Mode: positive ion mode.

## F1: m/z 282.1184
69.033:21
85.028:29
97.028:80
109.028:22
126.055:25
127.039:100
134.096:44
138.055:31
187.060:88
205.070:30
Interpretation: The ion is C10H20NO8+. RT 0.8 min.
Peaks:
m/z 69.033 C4H5O+
m/z 85.028 C4H5O2+
m/z 97.028 C5H5O2+
m/z 109.028 C6H5O2+
m/z 127.039 C6H7O3+
m/z 187.060 C8H11O5+ (C2H9NO3 lost)
m/z 205.070 C8H13O6+ (C2H7NO2 lost)

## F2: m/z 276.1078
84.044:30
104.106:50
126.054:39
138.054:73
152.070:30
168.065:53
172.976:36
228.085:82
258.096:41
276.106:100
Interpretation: The ion is C11H18NO7+. RT 0.8 min.
Peaks:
m/z 84.044 C4H6NO+
m/z 104.106 C5H14NO+
m/z 126.054 C6H8NO2+
m/z 138.054 C7H8NO2+
m/z 152.070 C8H10NO2+
m/z 168.065 C8H10NO3+
m/z 228.085 C10H14NO5+ (CH4O2 lost)
m/z 276.106 C11H18NO7+ (precursor)

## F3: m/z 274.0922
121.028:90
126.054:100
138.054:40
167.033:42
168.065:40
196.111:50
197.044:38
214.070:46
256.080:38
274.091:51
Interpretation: The ion is C11H16NO7+. RT 0.8 min.
Peaks:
m/z 121.028 C7H5O2+
m/z 126.054 C6H8NO2+
m/z 138.054 C7H8NO2+
m/z 167.033 C8H7O4+
m/z 168.065 C8H10NO3+
m/z 197.044 C9H9O5+ (C2H7NO2 lost)
m/z 214.070 C9H12NO5+ (C2H4O2 lost)
m/z 256.080 C11H14NO6+ (H2O lost)
m/z 274.091 C11H16NO7+ (precursor)

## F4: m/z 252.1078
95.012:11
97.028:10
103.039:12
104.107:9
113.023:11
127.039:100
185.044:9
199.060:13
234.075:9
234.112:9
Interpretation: C9H18NO7+; most likely C9H14O7 as [M+NH4]+. No structure assigned. RT 0.8 min.
Peaks:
m/z 95.012 C5H3O2+
m/z 97.028 C5H5O2+
m/z 103.039 C4H7O3+
m/z 113.023 C5H5O3+
m/z 127.039 C6H7O3+
m/z 185.044 C8H9O5+ (CH9NO2 lost)
m/z 199.060 C9H11O5+ (2 H2O + NH3 lost)

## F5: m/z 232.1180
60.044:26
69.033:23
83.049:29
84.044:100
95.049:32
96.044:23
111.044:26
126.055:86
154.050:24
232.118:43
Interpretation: The ion is C10H18NO5+. RT 0.8 min.
Peaks:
m/z 60.044 C2H6NO+
m/z 69.033 C4H5O+
m/z 83.049 C5H7O+
m/z 84.044 C4H6NO+
m/z 95.049 C6H7O+
m/z 96.044 C5H6NO+
m/z 111.044 C6H7O2+
m/z 126.055 C6H8NO2+
m/z 154.050 C7H8NO3+ (C3H10O2 lost)
m/z 232.118 C10H18NO5+ (precursor)

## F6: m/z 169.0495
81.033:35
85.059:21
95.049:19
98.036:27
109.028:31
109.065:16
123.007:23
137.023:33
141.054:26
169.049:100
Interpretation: The ion is C8H9O4+. RT 0.8 min.
Peaks:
m/z 81.033 C5H5O+ (C3H4O3 lost)
m/z 95.049 C6H7O+ (C2H2O3 lost)
m/z 109.028 C6H5O2+ (C2H4O2 lost)
m/z 137.023 C7H5O3+ (CH4O lost)
m/z 141.054 C7H9O3+ (CO lost)
m/z 169.049 C8H9O4+ (precursor)

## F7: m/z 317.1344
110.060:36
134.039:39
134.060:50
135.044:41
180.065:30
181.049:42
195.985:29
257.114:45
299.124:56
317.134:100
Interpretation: The ion is C13H21N2O7+. RT 0.8 min.
Peaks:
m/z 110.060 C6H8NO+
m/z 134.060 C8H8NO+
m/z 135.044 C8H7O2+
m/z 180.065 C9H10NO3+
m/z 181.049 C9H9O4+
m/z 257.114 C11H17N2O5+ (C2H4O2 lost)
m/z 299.124 C13H19N2O6+ (H2O lost)
m/z 317.134 C13H21N2O7+ (precursor)

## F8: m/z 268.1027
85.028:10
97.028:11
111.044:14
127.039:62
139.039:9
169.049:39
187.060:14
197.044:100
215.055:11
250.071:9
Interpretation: C9H18NO8+; most likely C9H14O8 as [M+NH4]+. No structure assigned. RT 0.8 min.
Peaks:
m/z 85.028 C4H5O2+
m/z 97.028 C5H5O2+
m/z 111.044 C6H7O2+
m/z 127.039 C6H7O3+
m/z 139.039 C7H7O3+
m/z 169.049 C8H9O4+ (CH9NO4 lost)
m/z 187.060 C8H11O5+ (CH7NO3 lost)
m/z 197.044 C9H9O5+ (H9NO3 lost)
m/z 215.055 C9H11O6+ (2 H2O + NH3 lost)

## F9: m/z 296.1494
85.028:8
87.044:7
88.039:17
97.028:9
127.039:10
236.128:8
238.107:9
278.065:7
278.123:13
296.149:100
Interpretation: The ion is C15H22NO5+. RT 0.8 min.
Peaks:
m/z 85.028 C4H5O2+
m/z 87.044 C4H7O2+
m/z 88.039 C3H6NO2+
m/z 97.028 C5H5O2+
m/z 127.039 C6H7O3+
m/z 236.128 C13H18NO3+ (C2H4O2 lost)
m/z 238.107 C12H16NO4+ (C3H6O lost)
m/z 296.149 C15H22NO5+ (precursor)

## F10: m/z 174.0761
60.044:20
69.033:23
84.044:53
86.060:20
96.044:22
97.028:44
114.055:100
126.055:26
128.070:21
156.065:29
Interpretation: The ion is C7H12NO4+. RT 0.8 min.
Peaks:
m/z 60.044 C2H6NO+
m/z 69.033 C4H5O+
m/z 84.044 C4H6NO+ (C3H6O3 lost)
m/z 86.060 C4H8NO+ (C3H4O3 lost)
m/z 96.044 C5H6NO+ (C2H6O3 lost)
m/z 97.028 C5H5O2+ (C2H7NO2 lost)
m/z 114.055 C5H8NO2+ (C2H4O2 lost)
m/z 126.055 C6H8NO2+ (CH4O2 lost)
m/z 128.070 C6H10NO2+ (CH2O2 lost)
m/z 156.065 C7H10NO3+ (H2O lost)

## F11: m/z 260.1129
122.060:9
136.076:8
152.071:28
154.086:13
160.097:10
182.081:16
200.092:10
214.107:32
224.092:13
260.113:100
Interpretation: The ion is C11H18NO6+. RT 0.8 min.
Peaks:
m/z 122.060 C7H8NO+
m/z 136.076 C8H10NO+
m/z 152.071 C8H10NO2+
m/z 154.086 C8H12NO2+
m/z 160.097 C7H14NO3+
m/z 182.081 C9H12NO3+ (C2H6O3 lost)
m/z 200.092 C9H14NO4+ (C2H4O2 lost)
m/z 214.107 C10H16NO4+ (CH2O2 lost)
m/z 224.092 C11H14NO4+ (2 H2O lost)
m/z 260.113 C11H18NO6+ (precursor)

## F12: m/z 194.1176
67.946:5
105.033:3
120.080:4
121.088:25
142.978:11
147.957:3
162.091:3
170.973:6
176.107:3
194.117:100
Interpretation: The ion is C11H16NO2+. RT 0.8 min.
Peaks:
m/z 105.033 C7H5O+ (C4H11NO lost)
m/z 120.080 C8H10N+ (C3H6O2 lost)
m/z 121.088 C8H11N+•
m/z 162.091 C10H12NO+ (CH4O lost)
m/z 176.107 C11H14NO+ (H2O lost)
m/z 194.117 C11H16NO2+ (precursor)

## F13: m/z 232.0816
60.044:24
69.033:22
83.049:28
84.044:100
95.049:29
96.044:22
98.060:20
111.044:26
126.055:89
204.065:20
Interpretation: The ion is C9H14NO6+. RT 0.9 min.
Peaks:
m/z 60.044 C2H6NO+
m/z 69.033 C4H5O+
m/z 83.049 C5H7O+
m/z 84.044 C4H6NO+
m/z 95.049 C6H7O+
m/z 96.044 C5H6NO+
m/z 98.060 C5H8NO+
m/z 111.044 C6H7O2+
m/z 126.055 C6H8NO2+

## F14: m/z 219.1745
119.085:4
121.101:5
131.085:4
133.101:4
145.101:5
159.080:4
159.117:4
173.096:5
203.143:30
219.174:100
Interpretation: The ion is C15H23O+. RT 0.9 min.
Peaks:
m/z 119.085 C9H11+
m/z 121.101 C9H13+ (C6H10O lost)
m/z 131.085 C10H11+ (C5H12O lost)
m/z 133.101 C10H13+ (C5H10O lost)
m/z 145.101 C11H13+ (C4H10O lost)
m/z 159.117 C12H15+ (C3H8O lost)
m/z 203.143 C14H19O+ (CH4 lost)
m/z 219.174 C15H23O+ (precursor)

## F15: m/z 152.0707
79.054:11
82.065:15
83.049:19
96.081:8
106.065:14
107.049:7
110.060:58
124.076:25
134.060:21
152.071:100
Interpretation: The ion is C8H10NO2+. RT 0.9 min.
Peaks:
m/z 79.054 C6H7+ (C2H3NO2 lost)
m/z 82.065 C5H8N+ (C3H2O2 lost)
m/z 83.049 C5H7O+ (C3H3NO lost)
m/z 96.081 C6H10N+ (C2O2 lost)
m/z 106.065 C7H8N+ (CH2O2 lost)
m/z 107.049 C7H7O+ (CH3NO lost)
m/z 110.060 C6H8NO+ (C2H2O lost)
m/z 124.076 C7H10NO+ (CO lost)
m/z 134.060 C8H8NO+ (H2O lost)
m/z 152.071 C8H10NO2+ (precursor)

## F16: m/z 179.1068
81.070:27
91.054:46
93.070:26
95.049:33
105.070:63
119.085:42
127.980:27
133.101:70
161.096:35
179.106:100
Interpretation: The ion is C11H15O2+. RT 1.0 min.
Peaks:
m/z 81.070 C6H9+ (C5H6O2 lost)
m/z 91.054 C7H7+ (C4H8O2 lost)
m/z 93.070 C7H9+ (C4H6O2 lost)
m/z 95.049 C6H7O+ (C5H8O lost)
m/z 105.070 C8H9+ (C3H6O2 lost)
m/z 119.085 C9H11+ (C2H4O2 lost)
m/z 133.101 C10H13+ (CH2O2 lost)
m/z 161.096 C11H13O+ (H2O lost)
m/z 179.106 C11H15O2+ (precursor)

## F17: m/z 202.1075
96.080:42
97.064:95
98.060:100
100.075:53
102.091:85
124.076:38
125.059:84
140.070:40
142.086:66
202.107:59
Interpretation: The ion is C9H16NO4+. RT 1.0 min.
Peaks:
m/z 96.080 C6H10N+
m/z 97.064 C6H9O+
m/z 98.060 C5H8NO+
m/z 100.075 C5H10NO+
m/z 102.091 C5H12NO+
m/z 124.076 C7H10NO+ (C2H6O3 lost)
m/z 125.059 C7H9O2+ (C2H7NO2 lost)
m/z 140.070 C7H10NO2+ (C2H6O2 lost)
m/z 142.086 C7H12NO2+ (C2H4O2 lost)
m/z 202.107 C9H16NO4+ (precursor)

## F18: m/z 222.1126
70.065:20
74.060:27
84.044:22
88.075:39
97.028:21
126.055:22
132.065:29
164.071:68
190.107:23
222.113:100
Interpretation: The ion is C12H16NO3+. RT 1.0 min.
Structure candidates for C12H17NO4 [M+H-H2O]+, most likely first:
29% CC(CO)NC(Cc1ccc(O)cc1)C(=O)O
71% none of these
Peaks:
m/z 70.065 C4H8N+
m/z 74.060 C3H8NO+
m/z 84.044 C4H6NO+
m/z 88.075 C4H10NO+
m/z 97.028 C5H5O2+
m/z 126.055 C6H8NO2+ (C6H8O lost)
m/z 132.065 C5H10NO3+ (C7H6 lost)
m/z 164.071 C9H10NO2+ (C3H6O lost)
m/z 222.113 C12H16NO3+ (precursor)

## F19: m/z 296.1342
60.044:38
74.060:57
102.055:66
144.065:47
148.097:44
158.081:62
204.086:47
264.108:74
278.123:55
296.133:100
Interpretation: C11H22NO8+; most likely C11H21NO8 as [M+H]+. No structure assigned. RT 1.0 min.
Peaks:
m/z 60.044 C2H6NO+
m/z 74.060 C3H8NO+
m/z 102.055 C4H8NO2+
m/z 144.065 C6H10NO3+
m/z 148.097 C6H14NO3+
m/z 158.081 C7H12NO3+
m/z 204.086 C8H14NO5+ (C3H8O3 lost)
m/z 264.108 C10H18NO7+ (CH4O lost)
m/z 278.123 C11H20NO7+ (H2O lost)
m/z 296.133 C11H22NO8+ (precursor)

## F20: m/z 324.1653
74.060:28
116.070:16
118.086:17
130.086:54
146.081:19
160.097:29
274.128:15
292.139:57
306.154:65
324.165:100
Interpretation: The ion is C13H26NO8+. RT 1.0 min.
Peaks:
m/z 74.060 C3H8NO+
m/z 116.070 C5H10NO2+
m/z 118.086 C5H12NO2+
m/z 130.086 C6H12NO2+
m/z 146.081 C6H12NO3+
m/z 160.097 C7H14NO3+
m/z 274.128 C12H20NO6+ (CH6O2 lost)
m/z 292.139 C12H22NO7+ (CH4O lost)
m/z 306.154 C13H24NO7+ (H2O lost)
m/z 324.165 C13H26NO8+ (precursor)

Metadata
MS platform: Orbitrap Fusion Lumos
This injection: method: positive mode, MS2, Orbitrap Fusion Lumos; material: marine dissolved organic matter
Project: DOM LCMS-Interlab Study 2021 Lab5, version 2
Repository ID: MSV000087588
